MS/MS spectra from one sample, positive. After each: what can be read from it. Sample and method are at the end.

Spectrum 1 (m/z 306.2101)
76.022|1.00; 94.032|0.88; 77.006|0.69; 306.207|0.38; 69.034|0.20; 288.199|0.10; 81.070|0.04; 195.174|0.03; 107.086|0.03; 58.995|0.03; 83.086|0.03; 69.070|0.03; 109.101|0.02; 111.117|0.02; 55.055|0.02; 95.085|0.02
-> C15H32NO3S+ fits the precursor and fragments; [M+H]+ of C15H31NO3S. Structure not assigned. It comes off at 4.6 min.
Annotated peaks: 69.034: C4H5O+; 76.022: C2H6NS+; 77.006: C2H5OS+; 94.032: C2H8NOS+; 288.199: C15H30NO2S+; 306.207: precursor

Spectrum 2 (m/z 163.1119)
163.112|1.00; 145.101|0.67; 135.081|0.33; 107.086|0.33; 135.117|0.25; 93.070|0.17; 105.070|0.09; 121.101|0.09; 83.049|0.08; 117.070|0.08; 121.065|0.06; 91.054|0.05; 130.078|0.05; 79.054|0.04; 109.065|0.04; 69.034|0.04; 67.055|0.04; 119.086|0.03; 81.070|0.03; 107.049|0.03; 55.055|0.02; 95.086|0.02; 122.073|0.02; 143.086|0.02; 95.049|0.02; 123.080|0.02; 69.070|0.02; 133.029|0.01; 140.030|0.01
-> Ion formula C11H15O+; adduct and structure open. Estimated probability 1.00. It comes off at 4.5 min.
Annotated peaks: 67.055: C5H7+; 69.034: C4H5O+; 79.054: C6H7+; 81.070: C6H9+; 83.049: C5H7O+; 91.054: C7H7+; 93.070: C7H9+; 105.070: C8H9+; 107.086: C8H11+; 109.065: C7H9O+; 117.070: C9H9+; 119.086: C9H11+; 121.065: C8H9O+; 121.101: C9H13+; 135.081: C9H11O+; 135.117: C10H15+; 145.101: C11H13+; 163.112: precursor

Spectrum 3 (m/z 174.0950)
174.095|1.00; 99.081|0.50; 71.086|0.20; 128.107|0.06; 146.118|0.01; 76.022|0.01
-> Ion formula C8H16NOS+; adduct and structure open. Estimated probability 0.99. It comes off at 4.7 min.
Annotated peaks: 71.086: C5H11+; 99.081: C6H11O+; 128.107: C7H14NO+; 174.095: precursor

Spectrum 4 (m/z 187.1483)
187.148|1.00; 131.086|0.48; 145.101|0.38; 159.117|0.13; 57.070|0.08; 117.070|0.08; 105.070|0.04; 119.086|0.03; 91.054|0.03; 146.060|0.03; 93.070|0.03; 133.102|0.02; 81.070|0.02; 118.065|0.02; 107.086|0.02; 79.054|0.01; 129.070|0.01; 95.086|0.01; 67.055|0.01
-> Ion formula C14H19+; adduct and structure open. Estimated probability 1.00. It comes off at 4.8 min.
Annotated peaks: 57.070: C4H9+; 91.054: C7H7+; 93.070: C7H9+; 105.070: C8H9+; 117.070: C9H9+; 119.086: C9H11+; 131.086: C10H11+; 133.102: C10H13+; 145.101: C11H13+; 159.117: C12H15+; 187.148: precursor

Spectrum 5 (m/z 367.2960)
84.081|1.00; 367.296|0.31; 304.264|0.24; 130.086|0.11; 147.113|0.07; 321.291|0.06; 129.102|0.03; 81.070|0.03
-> Ion C21H39N2O3+, likely [M+H]+ of C21H38N2O3; structure open. Estimated probability 0.93. It comes off at 4.5 min.
Annotated peaks: 84.081: C5H10N+; 130.086: C6H12NO2+; 147.113: C6H15N2O2+; 304.264: C20H34NO+; 321.291: C20H37N2O+; 367.296: precursor

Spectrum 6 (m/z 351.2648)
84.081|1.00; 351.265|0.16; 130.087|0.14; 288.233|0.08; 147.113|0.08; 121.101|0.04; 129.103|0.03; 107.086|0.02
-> Ion C20H35N2O3+, likely [M+H]+ of C20H34N2O3; structure open. Likely class: Fatty Acyls. Estimated probability 0.94. It comes off at 4.6 min.
Annotated peaks: 84.081: C5H10N+; 121.101: C9H13+; 130.087: C6H12NO2+; 147.113: C6H15N2O2+; 288.233: C19H30NO+; 351.265: precursor

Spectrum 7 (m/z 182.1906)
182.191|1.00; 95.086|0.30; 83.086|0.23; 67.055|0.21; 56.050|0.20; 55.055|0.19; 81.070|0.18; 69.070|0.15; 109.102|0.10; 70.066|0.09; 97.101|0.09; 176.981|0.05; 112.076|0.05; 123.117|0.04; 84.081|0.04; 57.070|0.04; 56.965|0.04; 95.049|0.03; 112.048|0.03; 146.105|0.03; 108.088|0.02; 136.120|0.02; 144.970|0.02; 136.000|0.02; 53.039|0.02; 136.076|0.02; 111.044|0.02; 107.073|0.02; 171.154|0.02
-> Ion formula C12H24N+; adduct and structure open. Estimated probability 0.99. It comes off at 4.7 min.
Annotated peaks: 53.039: C4H5+; 55.055: C4H7+; 56.050: C3H6N+; 57.070: C4H9+; 67.055: C5H7+; 69.070: C5H9+; 70.066: C4H8N+; 81.070: C6H9+; 83.086: C6H11+; 84.081: C5H10N+; 95.086: C7H11+; 97.101: C7H13+; 109.102: C8H13+; 123.117: C9H15+; 182.191: precursor

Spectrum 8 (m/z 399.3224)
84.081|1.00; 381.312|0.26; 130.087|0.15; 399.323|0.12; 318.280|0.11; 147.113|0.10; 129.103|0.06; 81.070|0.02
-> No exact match. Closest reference: Lys-C12:0, CCCCCCCCCCCC(=O)NC(CCCCN)C(=O)O ([M+H]+ 329.2799), shifted by +70.0419 (+C4H6O). That gives C22H42N2O4 ([M+H]+). The scaffold is a hypothesis. It comes off at 4.8 min.
Annotated peaks: 81.070: C6H9+; 84.081: C5H10N+; 129.103: C6H13N2O+; 130.087: C6H12NO2+; 147.113: C6H15N2O2+; 381.312: C22H41N2O3+; 399.323: precursor

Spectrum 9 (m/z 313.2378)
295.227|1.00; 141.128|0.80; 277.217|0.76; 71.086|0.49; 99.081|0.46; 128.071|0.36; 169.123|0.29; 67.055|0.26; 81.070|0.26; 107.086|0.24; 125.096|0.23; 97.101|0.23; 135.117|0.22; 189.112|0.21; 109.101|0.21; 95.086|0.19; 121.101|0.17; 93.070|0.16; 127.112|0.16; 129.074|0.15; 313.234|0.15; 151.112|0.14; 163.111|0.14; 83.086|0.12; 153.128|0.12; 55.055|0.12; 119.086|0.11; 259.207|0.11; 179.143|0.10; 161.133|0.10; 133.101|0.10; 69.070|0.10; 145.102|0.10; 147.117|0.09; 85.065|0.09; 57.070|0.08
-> Ion formula C18H33O4+; adduct and structure open. Estimated probability 1.00. It comes off at 4.8 min.
Annotated peaks: 55.055: C4H7+; 57.070: C4H9+; 67.055: C5H7+; 69.070: C5H9+; 71.086: C5H11+; 81.070: C6H9+; 83.086: C6H11+; 85.065: C5H9O+; 93.070: C7H9+; 95.086: C7H11+; 97.101: C7H13+; 99.081: C6H11O+; 107.086: C8H11+; 109.101: C8H13+; 119.086: C9H11+; 121.101: C9H13+; 125.096: C8H13O+; 127.112: C8H15O+; 133.101: C10H13+; 135.117: C10H15+; 141.128: C9H17O+; 145.102: C11H13+; 147.117: C11H15+; 151.112: C10H15O+; 153.128: C10H17O+; 161.133: C12H17+; 163.111: C11H15O+; 169.123: C10H17O2+; 179.143: C12H19O+; 189.112: C9H17O4+; 259.207: C18H27O+; 277.217: C18H29O2+; 295.227: C18H31O3+; 313.234: precursor

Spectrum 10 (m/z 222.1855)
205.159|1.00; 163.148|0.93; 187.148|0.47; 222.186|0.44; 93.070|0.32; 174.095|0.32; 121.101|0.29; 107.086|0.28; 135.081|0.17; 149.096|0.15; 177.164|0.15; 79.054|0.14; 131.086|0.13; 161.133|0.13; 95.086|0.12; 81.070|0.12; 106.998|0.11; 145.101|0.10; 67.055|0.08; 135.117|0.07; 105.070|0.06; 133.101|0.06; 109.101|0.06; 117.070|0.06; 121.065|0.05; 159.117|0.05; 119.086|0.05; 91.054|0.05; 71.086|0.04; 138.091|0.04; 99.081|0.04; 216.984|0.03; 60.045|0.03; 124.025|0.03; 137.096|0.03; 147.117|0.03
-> Ion formula C14H24NO+; adduct and structure open. Estimated probability 0.98. It comes off at 4.7 min.
Annotated peaks: 67.055: C5H7+; 71.086: C5H11+; 79.054: C6H7+; 81.070: C6H9+; 91.054: C7H7+; 93.070: C7H9+; 95.086: C7H11+; 105.070: C8H9+; 107.086: C8H11+; 109.101: C8H13+; 117.070: C9H9+; 119.086: C9H11+; 121.065: C8H9O+; 121.101: C9H13+; 133.101: C10H13+; 135.081: C9H11O+; 135.117: C10H15+; 145.101: C11H13+; 149.096: C10H13O+; 159.117: C12H15+; 161.133: C12H17+; 163.148: C12H19+; 177.164: C13H21+; 187.148: C14H19+; 205.159: C14H21O+; 222.186: precursor

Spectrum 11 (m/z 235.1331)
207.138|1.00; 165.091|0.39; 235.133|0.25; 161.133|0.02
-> Ion formula C14H19O3+; adduct and structure open. Estimated probability 0.98. It comes off at 4.6 min.
Annotated peaks: 165.091: C10H13O2+; 207.138: C13H19O2+; 235.133: precursor

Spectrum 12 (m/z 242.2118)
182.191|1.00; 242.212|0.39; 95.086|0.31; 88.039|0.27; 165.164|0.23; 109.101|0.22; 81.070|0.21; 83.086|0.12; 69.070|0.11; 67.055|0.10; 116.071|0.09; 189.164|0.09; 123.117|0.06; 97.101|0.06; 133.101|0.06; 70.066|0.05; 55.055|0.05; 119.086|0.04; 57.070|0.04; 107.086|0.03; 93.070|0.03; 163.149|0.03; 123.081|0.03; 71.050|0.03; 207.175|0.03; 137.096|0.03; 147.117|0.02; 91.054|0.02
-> Ion C14H28NO2+, likely [M+H]+ of C14H27NO2; structure open. Estimated probability 0.83. It comes off at 4.7 min.
Annotated peaks: 55.055: C4H7+; 67.055: C5H7+; 69.070: C5H9+; 70.066: C4H8N+; 81.070: C6H9+; 83.086: C6H11+; 88.039: C3H6NO2+; 95.086: C7H11+; 97.101: C7H13+; 109.101: C8H13+; 116.071: C5H10NO2+; 119.086: C9H11+; 123.117: C9H15+; 133.101: C10H13+; 165.164: C12H21+; 182.191: C12H24N+; 189.164: C14H21+; 242.212: precursor

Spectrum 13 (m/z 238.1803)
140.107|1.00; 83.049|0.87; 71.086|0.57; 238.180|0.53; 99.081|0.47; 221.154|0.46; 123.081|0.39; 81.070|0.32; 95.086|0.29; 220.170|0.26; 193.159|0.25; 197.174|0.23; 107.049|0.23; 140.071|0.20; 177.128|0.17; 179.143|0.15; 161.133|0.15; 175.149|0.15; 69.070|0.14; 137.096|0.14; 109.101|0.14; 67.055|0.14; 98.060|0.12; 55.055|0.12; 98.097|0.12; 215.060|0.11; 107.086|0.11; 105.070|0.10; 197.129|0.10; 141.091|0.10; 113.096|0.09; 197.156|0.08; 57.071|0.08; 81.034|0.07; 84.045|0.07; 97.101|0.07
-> Ion C14H24NO2+, likely [M+H]+ of C14H23NO2; structure open. Estimated probability 0.82. It comes off at 4.8 min.
Annotated peaks: 55.055: C4H7+; 57.071: C4H9+; 67.055: C5H7+; 69.070: C5H9+; 71.086: C5H11+; 81.034: C5H5O+; 81.070: C6H9+; 83.049: C5H7O+; 84.045: C4H6NO+; 95.086: C7H11+; 97.101: C7H13+; 98.060: C5H8NO+; 98.097: C6H12N+; 99.081: C6H11O+; 105.070: C8H9+; 107.049: C7H7O+; 107.086: C8H11+; 109.101: C8H13+; 113.096: C7H13O+; 123.081: C8H11O+; 137.096: C9H13O+; 140.071: C7H10NO2+; 140.107: C8H14NO+; 141.091: C8H13O2+; 161.133: C12H17+; 175.149: C13H19+; 177.128: C12H17O+; 179.143: C12H19O+; 193.159: C13H21O+; 220.170: C14H22NO+; 221.154: C14H21O2+; 238.180: precursor

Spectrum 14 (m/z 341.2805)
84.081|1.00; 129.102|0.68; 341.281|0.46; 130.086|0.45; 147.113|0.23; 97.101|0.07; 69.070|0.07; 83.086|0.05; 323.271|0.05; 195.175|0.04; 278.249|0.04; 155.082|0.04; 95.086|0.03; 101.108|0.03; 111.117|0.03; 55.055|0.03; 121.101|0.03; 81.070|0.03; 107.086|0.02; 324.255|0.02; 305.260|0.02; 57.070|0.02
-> Ion C19H37N2O3+, likely [M+H]+ of C19H36N2O3; structure open. Estimated probability 0.78. It comes off at 4.8 min.
Annotated peaks: 69.070: C5H9+; 83.086: C6H11+; 84.081: C5H10N+; 97.101: C7H13+; 129.102: C6H13N2O+; 130.086: C6H12NO2+; 147.113: C6H15N2O2+; 195.175: C13H23O+; 341.281: precursor

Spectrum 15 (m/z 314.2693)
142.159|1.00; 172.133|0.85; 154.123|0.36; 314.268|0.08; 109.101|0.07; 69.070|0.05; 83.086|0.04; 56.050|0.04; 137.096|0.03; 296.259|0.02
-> Ion formula C18H36NO3+; adduct and structure open. Estimated probability 0.99. It comes off at 4.6 min.
Annotated peaks: 69.070: C5H9+; 83.086: C6H11+; 109.101: C8H13+; 142.159: C9H20N+; 154.123: C9H16NO+; 172.133: C9H18NO2+; 314.268: precursor

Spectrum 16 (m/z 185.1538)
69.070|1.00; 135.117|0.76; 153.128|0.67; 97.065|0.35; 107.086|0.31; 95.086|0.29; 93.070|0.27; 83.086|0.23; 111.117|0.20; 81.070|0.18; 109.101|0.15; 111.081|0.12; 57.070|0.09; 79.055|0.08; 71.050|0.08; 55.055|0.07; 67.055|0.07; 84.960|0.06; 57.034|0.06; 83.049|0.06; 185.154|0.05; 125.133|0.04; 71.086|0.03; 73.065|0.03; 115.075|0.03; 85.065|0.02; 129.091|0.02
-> Ion formula C11H21O2+; adduct and structure open. Estimated probability 1.00. It comes off at 4.9 min.
Annotated peaks: 55.055: C4H7+; 57.034: C3H5O+; 57.070: C4H9+; 67.055: C5H7+; 69.070: C5H9+; 71.050: C4H7O+; 79.055: C6H7+; 81.070: C6H9+; 83.049: C5H7O+; 83.086: C6H11+; 93.070: C7H9+; 95.086: C7H11+; 97.065: C6H9O+; 107.086: C8H11+; 109.101: C8H13+; 111.081: C7H11O+; 111.117: C8H15+; 135.117: C10H15+; 153.128: C10H17O+; 185.154: precursor

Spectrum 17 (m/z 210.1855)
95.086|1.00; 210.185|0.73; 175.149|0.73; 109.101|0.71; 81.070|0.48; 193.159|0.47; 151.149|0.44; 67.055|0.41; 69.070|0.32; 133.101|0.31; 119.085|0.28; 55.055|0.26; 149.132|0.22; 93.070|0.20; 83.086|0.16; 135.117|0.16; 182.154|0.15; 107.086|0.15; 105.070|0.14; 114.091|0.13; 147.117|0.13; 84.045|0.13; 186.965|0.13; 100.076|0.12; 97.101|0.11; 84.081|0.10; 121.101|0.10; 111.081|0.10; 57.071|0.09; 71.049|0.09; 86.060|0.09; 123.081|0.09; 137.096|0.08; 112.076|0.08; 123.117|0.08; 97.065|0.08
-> Ion formula C13H24NO+; adduct and structure open. Estimated probability 0.96. It comes off at 4.9 min.
Annotated peaks: 55.055: C4H7+; 57.071: C4H9+; 67.055: C5H7+; 69.070: C5H9+; 71.049: C4H7O+; 81.070: C6H9+; 83.086: C6H11+; 84.045: C4H6NO+; 84.081: C5H10N+; 86.060: C4H8NO+; 93.070: C7H9+; 95.086: C7H11+; 97.065: C6H9O+; 97.101: C7H13+; 100.076: C5H10NO+; 105.070: C8H9+; 107.086: C8H11+; 109.101: C8H13+; 111.081: C7H11O+; 112.076: C6H10NO+; 114.091: C6H12NO+; 121.101: C9H13+; 123.081: C8H11O+; 123.117: C9H15+; 133.101: C10H13+; 135.117: C10H15+; 137.096: C9H13O+; 147.117: C11H15+; 149.132: C11H17+; 151.149: C11H19+; 175.149: C13H19+; 182.154: C11H20NO+; 193.159: C13H21O+; 210.185: precursor

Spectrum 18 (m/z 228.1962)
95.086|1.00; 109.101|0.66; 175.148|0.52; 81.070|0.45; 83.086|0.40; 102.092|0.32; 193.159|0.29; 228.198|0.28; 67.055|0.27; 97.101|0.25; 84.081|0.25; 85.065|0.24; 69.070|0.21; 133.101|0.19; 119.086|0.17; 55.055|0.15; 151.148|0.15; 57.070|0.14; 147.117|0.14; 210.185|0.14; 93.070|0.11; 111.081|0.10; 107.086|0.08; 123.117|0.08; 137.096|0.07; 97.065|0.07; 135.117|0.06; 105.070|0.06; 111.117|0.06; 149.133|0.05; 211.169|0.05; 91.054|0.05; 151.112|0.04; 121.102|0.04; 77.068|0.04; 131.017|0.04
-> Ion formula C13H26NO2+; adduct and structure open. Estimated probability 1.00. It comes off at 4.7 min.
Annotated peaks: 55.055: C4H7+; 57.070: C4H9+; 67.055: C5H7+; 69.070: C5H9+; 81.070: C6H9+; 83.086: C6H11+; 84.081: C5H10N+; 85.065: C5H9O+; 91.054: C7H7+; 93.070: C7H9+; 95.086: C7H11+; 97.065: C6H9O+; 97.101: C7H13+; 102.092: C5H12NO+; 105.070: C8H9+; 107.086: C8H11+; 109.101: C8H13+; 111.081: C7H11O+; 111.117: C8H15+; 119.086: C9H11+; 121.102: C9H13+; 123.117: C9H15+; 133.101: C10H13+; 135.117: C10H15+; 147.117: C11H15+; 149.133: C11H17+; 151.112: C10H15O+; 151.148: C11H19+; 175.148: C13H19+; 193.159: C13H21O+; 210.185: C13H24NO+; 211.169: C13H23O2+; 228.198: precursor

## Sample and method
Organism listed for the study: Bacteria
Mass spectrometer: Q Exactive
Preparation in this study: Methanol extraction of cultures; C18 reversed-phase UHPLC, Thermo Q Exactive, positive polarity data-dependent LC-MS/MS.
Run details: strain: JB182; treatment: iron added
Dataset: Cheese culture extracts 20190516
Repository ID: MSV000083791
